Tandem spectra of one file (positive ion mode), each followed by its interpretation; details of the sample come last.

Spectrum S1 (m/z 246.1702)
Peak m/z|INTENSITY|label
86.097|100|
99.044|69|C5H7O2+
211.133|61|C12H19O3+
153.091|55|C9H13O2+
95.049|45|C6H7O+
169.123|35|C10H17O2+
109.065|28|C7H9O+
151.112|27|C10H15O+
193.123|18|C12H17O2+
135.081|14|C9H11O+
95.086|11|C7H11+
87.100|10|
175.112|9|C12H15O+
212.137|9|
133.101|9|C10H13+
132.102|8|
211.097|8|
93.070|8|C7H9+
101.060|7|C5H9O2+
81.070|7|C6H9+
154.095|6|
181.123|6|C11H17O2+
ID: Composition C12H24NO4+; not identified further. Eluted at 2.3 min.

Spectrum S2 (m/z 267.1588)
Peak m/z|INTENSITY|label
209.118|100|C12H17O3+
267.159|34|precursor
167.107|29|C10H15O2+
149.096|28|C10H13O+
249.149|25|C15H21O3+
191.107|18|C12H15O2+
101.060|15|C5H9O2+
107.086|15|C8H11+
123.081|15|C8H11O+
210.121|14|
121.101|13|C9H13+
99.044|13|C5H7O2+
231.138|12|C15H19O2+
125.060|10|C7H9O2+
93.070|9|C7H9+
207.138|9|C13H19O2+
189.128|9|C13H17O+
109.065|8|C7H9O+
139.112|7|C9H15O+
171.117|7|C13H15+
119.086|7|C9H11+
145.101|7|C11H13+
ID: Composition C15H23O4+; not identified further. Eluted at 3.0 min.

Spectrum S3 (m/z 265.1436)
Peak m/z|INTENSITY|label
265.143|100|precursor
193.086|50|C11H13O3+
111.044|39|C6H7O2+
175.076|32|C11H11O2+
147.081|23|C10H11O+
159.081|15|C11H11O+
159.117|15|C12H15+
187.112|14|C13H15O+
119.086|13|C9H11+
95.049|13|C6H7O+
145.101|13|C11H13+
105.070|13|C8H9+
247.133|10|C15H19O3+
131.086|10|C10H11+
133.065|10|C9H9O+
189.091|10|C12H13O2+
199.112|9|C14H15O+
229.122|9|C15H17O2+
211.112|9|C15H15O+
155.107|8|C9H15O2+
93.070|8|C7H9+
201.128|8|C14H17O+
ID: Composition C15H21O4+; not identified further. Eluted at 2.5 min.

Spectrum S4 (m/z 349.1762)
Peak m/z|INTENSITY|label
349.175|100|precursor
231.113|25|C13H15N2O2+
116.071|22|C5H10NO2+
249.124|10|C13H17N2O3+
251.139|10|C13H19N2O3+
120.081|9|C8H10N+
70.065|9|C4H8N+
101.060|8|C5H9O2+
86.097|8|C5H12N+
233.129|7|C13H17N2O2+
207.113|6|C11H15N2O2+
55.055|5|C4H7+
83.049|5|C5H7O+
84.081|4|C5H10N+
267.159|4|C15H23O4+
331.129|4|
81.034|4|C5H5O+
182.081|4|C9H12NO3+
149.096|3|C10H13O+
233.165|3|C14H21N2O+
99.044|3|C5H7O2+
130.086|3|C6H12NO2+
ID: Best ion formula, uncertain: C18H25N2O5+. Eluted at 2.3 min.

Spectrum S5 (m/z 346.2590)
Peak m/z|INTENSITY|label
311.222|100|C18H31O4+
125.096|71|C8H13O+
211.170|70|C13H23O2+
293.211|65|C18H29O3+
275.201|52|C18H27O2+
193.159|48|
155.107|47|C9H15O2+
127.112|41|C8H15O+
141.091|36|C8H13O2+
123.081|29|C8H11O+
107.086|29|C8H11+
312.225|24|
109.101|23|C8H13+
165.128|22|C11H17O+
59.050|20|C3H7O+
189.128|19|C13H17O+
151.112|19|C10H15O+
93.070|18|C7H9+
99.044|18|C5H7O2+
175.148|18|C13H19+
119.086|17|C9H11+
133.101|17|C10H13+
ID: Likely formula C18H32O5 ([M+NH4]+, ion C18H36NO5+). Eluted at 3.6 min.

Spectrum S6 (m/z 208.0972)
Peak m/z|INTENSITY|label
148.076|100|C9H10NO+
106.065|43|C7H8N+
190.087|23|C11H12NO2+
149.079|9|
108.044|9|C6H6NO+
120.081|6|C8H10N+
112.076|6|C6H10NO+
149.096|5|C10H13O+
101.060|5|C5H9O2+
180.102|5|C10H14NO2+
208.097|4|precursor
162.091|4|C10H12NO+
55.055|3|
122.060|3|
107.069|3|
151.112|3|
125.096|3|
191.090|3|
84.960|3|
191.143|2|
133.101|2|
140.071|2|
ID: Composition C11H14NO3+; not identified further. Eluted at 2.6 min.

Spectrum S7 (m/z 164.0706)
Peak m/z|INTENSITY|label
136.076|100|C8H10NO+
164.071|34|precursor
89.060|15|
57.070|9|
137.079|8|
123.081|6|
55.055|5|C4H7+
120.081|5|C8H10N+
93.070|4|C7H9+
105.070|4|
107.086|3|
147.117|3|
107.070|3|
147.081|3|
105.034|3|
95.086|3|
119.086|3|
81.070|3|
140.071|3|
91.054|2|
146.081|2|
137.097|2|
ID: Composition C9H10NO2+; not identified further. Eluted at 3.1 min.

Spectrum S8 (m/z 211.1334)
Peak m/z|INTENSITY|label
153.091|100|C9H13O2+
99.044|65|C5H7O2+
109.065|42|C7H9O+
83.086|41|C6H11+
133.101|33|C10H13+
135.081|31|C9H11O+
193.123|26|C12H17O2+
107.086|24|C8H11+
149.060|23|C9H9O2+
194.118|19|
93.070|18|C7H9+
95.086|17|C7H11+
125.096|17|C8H13O+
211.133|16|precursor
175.112|15|C12H15O+
151.112|15|C10H15O+
95.049|14|C6H7O+
55.055|14|C4H7+
81.070|14|C6H9+
111.081|13|C7H11O+
123.081|12|C8H11O+
105.034|12|C7H5O+
ID: Composition C12H19O3+; not identified further. Eluted at 2.5 min.

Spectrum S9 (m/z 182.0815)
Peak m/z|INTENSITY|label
164.071|100|C9H10NO2+
136.076|81|C8H10NO+
113.964|73|
141.959|18|
131.975|15|
165.074|11|
159.969|10|
137.079|8|
72.937|7|
119.086|6|
95.086|6|C7H11+
137.096|4|
123.117|3|
90.948|3|
123.081|3|
93.070|3|
91.054|3|
97.969|3|
56.943|2|
109.101|2|
ID: Likely formula C9H11NO3 ([M+H]+, ion C9H12NO3+). Eluted at 2.9 min.

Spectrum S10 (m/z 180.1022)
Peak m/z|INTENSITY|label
99.044|100|C5H7O2+
180.102|94|precursor
111.968|79|
123.081|34|C8H11O+
121.101|32|C9H13+
112.967|19|
71.049|19|C4H7O+
139.964|19|
129.979|19|
124.040|16|C6H6NO2+
164.071|16|C9H10NO2+
89.060|15|
136.076|15|C8H10NO+
157.974|14|
120.081|13|C8H10N+
121.065|12|C8H9O+
138.092|12|C8H12NO+
107.070|12|
93.070|11|C7H9+
70.942|11|
147.044|10|
162.092|10|C10H12NO+
ID: Composition C10H14NO2+; not identified further. Eluted at 3.0 min.

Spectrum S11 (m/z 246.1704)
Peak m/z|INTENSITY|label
229.144|100|C12H21O4+
124.087|37|
147.117|30|C11H15+
211.133|18|C12H19O3+
165.127|17|C11H17O+
230.147|15|
81.070|14|C6H9+
224.928|11|
193.123|10|C12H17O2+
123.081|10|C8H11O+
109.101|10|C8H13+
175.112|10|C12H15O+
119.086|9|C9H11+
55.055|9|C4H7+
105.070|8|C8H9+
101.060|8|C5H9O2+
169.086|8|C9H13O3+
121.102|8|C9H13+
148.121|7|
125.096|7|C8H13O+
95.086|7|C7H11+
111.081|7|C7H11O+
ID: Likely formula C12H20O4 ([M+NH4]+, ion C12H24NO4+). Eluted at 3.7 min.

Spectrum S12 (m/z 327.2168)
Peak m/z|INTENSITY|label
105.070|100|C8H9+
327.215|39|precursor
106.073|13|
291.195|13|C18H27O3+
59.050|13|C3H7O+
107.086|12|C8H11+
99.044|9|C5H7O2+
95.086|9|C7H11+
125.097|9|C8H13O+
81.070|8|C6H9+
109.065|8|C7H9O+
127.076|7|C7H11O2+
71.050|7|C4H7O+
123.081|7|C8H11O+
135.081|7|C9H11O+
121.102|6|C9H13+
55.055|6|C4H7+
251.128|6|
183.102|6|C10H15O3+
149.097|6|C10H13O+
133.102|6|C10H13+
85.065|6|C5H9O+
ID: Best ion formula, uncertain: C18H31O5+. Eluted at 3.4 min.

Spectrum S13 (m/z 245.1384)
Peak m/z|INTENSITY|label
143.107|100|C8H15O2+
191.107|79|C12H15O2+
181.122|78|C11H17O2+
111.044|64|C6H7O2+
163.112|58|C11H15O+
227.128|51|C12H19O4+
125.096|42|C8H13O+
209.117|28|C12H17O3+
153.128|24|C10H17O+
107.086|22|C8H11+
109.101|19|C8H13+
121.101|17|C9H13+
191.143|17|
67.055|16|C5H7+
151.112|15|C10H15O+
135.117|15|C10H15+
145.101|14|C11H13+
133.101|13|C10H13+
144.110|13|
173.096|13|C12H13O+
192.110|12|
149.096|12|C10H13O+
ID: Likely formula C12H20O5 ([M+H]+, ion C12H21O5+). Eluted at 3.3 min.

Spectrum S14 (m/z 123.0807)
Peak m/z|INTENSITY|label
123.081|100|precursor
79.054|62|C6H7+
95.086|57|C7H11+
67.055|32|C5H7+
81.070|26|C6H9+
105.070|20|C8H9+
96.044|14|
64.928|6|
55.018|6|C3H3O+
95.049|6|C6H7O+
93.070|6|C7H9+
96.089|6|
80.050|6|
55.055|4|C4H7+
112.039|4|
80.058|3|
100.024|3|
106.073|3|
107.060|2|
79.018|2|
105.954|2|
70.013|2|
ID: Composition C8H11O+; not identified further. Eluted at 2.5 min.

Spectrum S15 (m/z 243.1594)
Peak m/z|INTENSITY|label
59.050|100|C3H7O+
179.107|14|C11H15O2+
99.044|14|C5H7O2+
107.086|12|C8H11+
149.096|11|C10H13O+
123.081|11|C8H11O+
167.107|11|C10H15O2+
207.138|10|C13H19O2+
121.101|10|C9H13+
125.096|10|C8H13O+
119.086|9|C9H11+
111.081|9|C7H11O+
133.102|8|C10H13+
81.070|8|C6H9+
109.065|7|C7H9O+
71.049|7|C4H7O+
209.118|7|C12H17O3+
95.049|7|C6H7O+
127.076|7|C7H11O2+
161.096|6|C11H13O+
165.091|6|C10H13O2+
93.070|6|C7H9+
ID: Composition C13H23O4+; not identified further. Eluted at 2.8 min.

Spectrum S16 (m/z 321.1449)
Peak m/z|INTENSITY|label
258.113|100|C15H16NO3+
304.118|91|C16H18NO5+
168.102|49|C9H14NO2+
190.087|39|C11H12NO2+
286.108|25|C16H16NO4+
108.081|23|C7H10N+
180.102|21|C10H14NO2+
81.034|21|C5H5O+
196.098|18|C10H14NO3+
230.118|18|C14H16NO2+
164.071|16|C9H10NO2+
162.092|16|C10H12NO+
216.103|15|C13H14NO2+
259.117|15|
101.060|15|C5H9O2+
97.065|14|C6H9O+
150.092|14|C9H12NO+
195.122|14|
126.092|13|C7H12NO+
321.146|13|precursor
125.096|13|C8H13O+
305.122|13|
ID: Composition C16H21N2O5+; not identified further. Eluted at 3.3 min.

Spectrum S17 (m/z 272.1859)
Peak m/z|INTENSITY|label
182.154|100|C11H20NO+
226.180|81|C13H24NO2+
148.076|60|C9H10NO+
100.076|57|C5H10NO+
173.133|49|C13H17+
95.086|45|C7H11+
191.143|36|C13H19O+
209.154|31|C13H21O2+
111.081|29|C7H11O+
237.149|28|C14H21O3+
219.138|27|C14H19O2+
120.081|25|C8H10N+
81.070|25|C6H9+
107.086|22|C8H11+
126.092|22|C7H12NO+
121.101|19|C9H13+
169.086|19|C9H13O3+
109.101|19|C8H13+
153.091|19|C9H13O2+
192.139|18|C12H18NO+
67.055|18|C5H7+
123.081|17|C8H11O+
ID: Composition C14H26NO4+; not identified further. Eluted at 3.6 min.

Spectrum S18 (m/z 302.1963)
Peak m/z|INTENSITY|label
267.159|100|C15H23O4+
209.118|92|C12H17O3+
249.149|54|C15H21O3+
257.129|37|
167.107|26|C10H15O2+
268.163|17|
231.138|13|C15H19O2+
258.113|13|
99.044|12|C5H7O2+
210.121|12|
191.107|11|C12H15O2+
250.152|10|
207.138|9|C13H19O2+
189.128|9|C13H17O+
149.096|9|C10H13O+
123.081|9|C8H11O+
185.118|7|C10H17O3+
163.112|7|C11H15O+
141.091|7|C8H13O2+
101.060|7|C5H9O2+
121.101|6|C9H13+
107.086|6|C8H11+
ID: Likely formula C15H24O5 ([M+NH4]+, ion C15H28NO5+). Eluted at 3.1 min.

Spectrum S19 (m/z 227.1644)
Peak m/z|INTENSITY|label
121.101|100|C9H13+
123.081|96|C8H11O+
133.101|93|C10H13+
151.112|79|C10H15O+
194.118|47|
209.154|44|C13H21O2+
109.101|39|C8H13+
71.049|35|C4H7O+
180.102|34|
126.092|31|
191.107|28|
99.044|28|C5H7O2+
107.086|28|C8H11+
163.112|27|C11H15O+
211.133|25|C12H19O3+
119.086|24|C9H11+
173.133|24|C13H17+
147.117|22|C11H15+
191.143|22|C13H19O+
135.081|21|
93.070|21|C7H9+
186.113|20|
ID: Likely formula C13H22O3 ([M+H]+, ion C13H23O3+). Eluted at 2.6 min.

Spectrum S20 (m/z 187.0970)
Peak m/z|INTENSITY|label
123.081|100|C8H11O+
95.086|37|C7H11+
81.070|27|C6H9+
151.076|20|C9H11O2+
141.091|17|C8H13O2+
79.054|14|C6H7+
105.070|12|C8H9+
124.084|9|
187.097|8|precursor
169.086|7|C9H13O3+
96.089|3|
152.079|2|
153.091|2|
ID: Composition C9H15O4+; not identified further. Eluted at 2.5 min.

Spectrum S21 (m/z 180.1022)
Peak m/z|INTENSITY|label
180.102|100|precursor
134.097|35|C9H12N+
162.091|31|C10H12NO+
111.968|13|
120.081|9|C8H10N+
138.092|9|C8H12NO+
99.044|8|C5H7O2+
112.967|5|
121.089|5|C8H11N+•
139.964|4|
123.081|4|C8H11O+
129.979|3|
163.095|3|
135.100|3|
121.101|3|C9H13+
136.113|2|C9H14N+
157.974|2|
140.962|2|
93.070|2|C7H9+
158.972|2|
117.070|2|C9H9+
70.942|2|
ID: Likely formula C10H13NO2 ([M+H]+, ion C10H14NO2+). Eluted at 3.3 min.

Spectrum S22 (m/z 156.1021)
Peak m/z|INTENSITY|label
156.102|100|precursor
97.065|31|C6H9O+
95.086|26|C7H11+
69.070|22|C5H9+
138.092|16|C8H12NO+
125.003|15|
111.081|13|C7H11O+
126.092|12|C7H12NO+
139.076|12|C8H11O2+
93.070|11|C7H9+
106.992|11|
110.060|9|C6H8NO+
110.097|8|C7H12N+
111.969|8|
67.055|6|C5H7+
71.049|6|C4H7O+
95.049|5|C6H7O+
98.096|4|C6H12N+
128.107|4|C7H14NO+
83.086|4|C6H11+
86.096|4|C5H12N+
97.008|4|
ID: Composition C8H14NO2+; not identified further. Eluted at 2.6 min.

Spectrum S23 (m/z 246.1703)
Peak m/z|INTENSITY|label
169.086|100|C9H13O3+
183.102|53|C10H15O3+
229.107|47|
153.091|40|C9H13O2+
211.133|39|C12H19O3+
140.107|29|
99.044|26|C5H7O2+
193.123|21|C12H17O2+
211.097|18|
165.091|17|C10H13O2+
123.081|16|C8H11O+
86.097|16|
204.123|15|C9H18NO4+
232.121|14|
109.065|12|C7H9O+
141.091|12|C8H13O2+
83.086|12|C6H11+
186.113|12|C9H16NO3+
158.118|11|C8H16NO2+
133.102|10|C10H13+
170.089|10|
93.070|9|C7H9+
ID: Composition C12H24NO4+; not identified further. Eluted at 2.5 min.

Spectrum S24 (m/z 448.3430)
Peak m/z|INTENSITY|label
430.332|100|C27H44NO3+
325.155|50|
180.102|38|C10H14NO2+
431.335|31|
128.071|26|C6H10NO2+
126.092|16|C7H12NO+
429.319|15|
125.096|14|C8H13O+
305.186|12|
81.070|11|C6H9+
83.086|9|C6H11+
278.103|9|
95.049|9|C6H7O+
430.258|9|
100.076|8|C5H10NO+
95.086|8|C7H11+
99.044|8|C5H7O2+
55.055|7|C4H7+
137.046|7|
189.112|7|C9H17O4+
133.102|6|C10H13+
168.102|6|C9H14NO2+
ID: Composition C27H46NO4+; not identified further. Eluted at 3.5 min.

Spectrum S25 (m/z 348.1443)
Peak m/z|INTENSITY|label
149.060|100|C9H9O2+
147.044|90|C9H7O2+
295.097|83|C18H15O4+
123.044|58|C7H7O2+
313.107|28|C18H17O5+
277.086|25|C18H13O3+
296.100|17|
165.055|15|C9H9O3+
253.086|12|C16H13O3+
150.063|9|
148.048|8|
314.111|6|
278.089|5|
124.048|5|
121.029|4|C7H5O2+
95.049|4|C6H7O+
271.097|4|
267.102|4|
201.055|3|
211.076|3|
119.049|2|
249.091|2|
ID: Likely formula C18H18O6 ([M+NH4]+, ion C18H22NO6+). Eluted at 3.0 min.
Candidates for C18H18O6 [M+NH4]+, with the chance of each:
O=C(O)CC(c1cccc(O)c1)C(CC(=O)O)c1cccc(O)c1 (in silico), p=0.12
O=C(O)CCc1ccc(Oc2cc(CCC(=O)O)ccc2O)cc1, p=0.04
something else, p=0.84

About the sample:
Source: Homo sapiens
MS platform: Q Exactive
Study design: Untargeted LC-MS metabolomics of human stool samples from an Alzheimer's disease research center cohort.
Material: stool
Study: U19 Stanford ADRC Samples
Keywords: metabolomics, stool samples
